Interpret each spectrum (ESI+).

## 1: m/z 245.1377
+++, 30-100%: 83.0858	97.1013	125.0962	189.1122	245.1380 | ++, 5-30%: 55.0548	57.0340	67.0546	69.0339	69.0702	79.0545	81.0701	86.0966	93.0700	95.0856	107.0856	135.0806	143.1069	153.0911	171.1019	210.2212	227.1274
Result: Ion formula C12H21O5+; adduct and structure open. (p = 1.00). Retention 237 s.
Assigned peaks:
- 55.0548 C4H7+
- 57.0340 C3H5O+
- 67.0546 C5H7+
- 69.0339 C4H5O+
- 69.0702 C5H9+
- 79.0545 C6H7+
- 81.0701 C6H9+
- 83.0858 C6H11+
- 93.0700 C7H9+
- 95.0856 C7H11+
- 97.1013 C7H13+
- 107.0856 C8H11+
- 125.0962 C8H13O+
- 135.0806 C9H11O+
- 143.1069 C8H15O2+
- 153.0911 C9H13O2+
- 171.1019 C9H15O3+
- 189.1122 C9H17O4+
- 227.1274 C12H19O4+
- 245.1380 C12H21O5+ precursor

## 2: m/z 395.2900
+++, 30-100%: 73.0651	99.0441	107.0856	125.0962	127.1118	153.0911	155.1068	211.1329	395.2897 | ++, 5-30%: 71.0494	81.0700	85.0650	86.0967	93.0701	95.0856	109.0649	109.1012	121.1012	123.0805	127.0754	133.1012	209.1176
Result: Best formula C22H38N2O4 as [M+H]+; not identified further. Retention 215 s.
Assigned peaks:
- 71.0494 C4H7O+
- 73.0651 C4H9O+
- 81.0700 C6H9+
- 85.0650 C5H9O+
- 86.0967 C5H12N+
- 93.0701 C7H9+
- 95.0856 C7H11+
- 99.0441 C5H7O2+
- 107.0856 C8H11+
- 109.0649 C7H9O+
- 109.1012 C8H13+
- 123.0805 C8H11O+
- 125.0962 C8H13O+
- 127.0754 C7H11O2+
- 127.1118 C8H15O+
- 133.1012 C10H13+
- 153.0911 C9H13O2+
- 155.1068 C9H15O2+
- 209.1176 C12H17O3+
- 211.1329 C12H19O3+
- 395.2897 C22H39N2O4+ precursor

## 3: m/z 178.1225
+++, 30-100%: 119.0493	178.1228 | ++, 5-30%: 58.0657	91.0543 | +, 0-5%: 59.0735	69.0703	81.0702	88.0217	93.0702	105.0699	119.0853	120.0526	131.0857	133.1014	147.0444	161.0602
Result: Ion formula C11H16NO+; adduct and structure open. (p = 1.00). Retention 229 s.
Ranked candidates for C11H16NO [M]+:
- (2-formylphenyl)methyl-trimethylazanium, C[N+](C)(C)Cc1ccccc1C=O: 16%
- trimethyl(phenacyl)azanium, C[N+](C)(C)CC(=O)c1ccccc1: 9%
- (3-formylphenyl)methyl-trimethylazanium, C[N+](C)(C)Cc1cccc(C=O)c1: 6%
- not listed: 69%
Assigned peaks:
- 58.0657 C3H8N+
- 91.0543 C7H7+
- 119.0493 C8H7O+
- 178.1228 C11H16NO+ precursor

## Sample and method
Source: Homo sapiens
Instrument: Q Exactive
Material: feces
Extract: ethanol-water (9:1)
Method: C18 positive ESI, Q Exactive
Clinical group: healthy
Project: Amerindians UrbanizationGradient
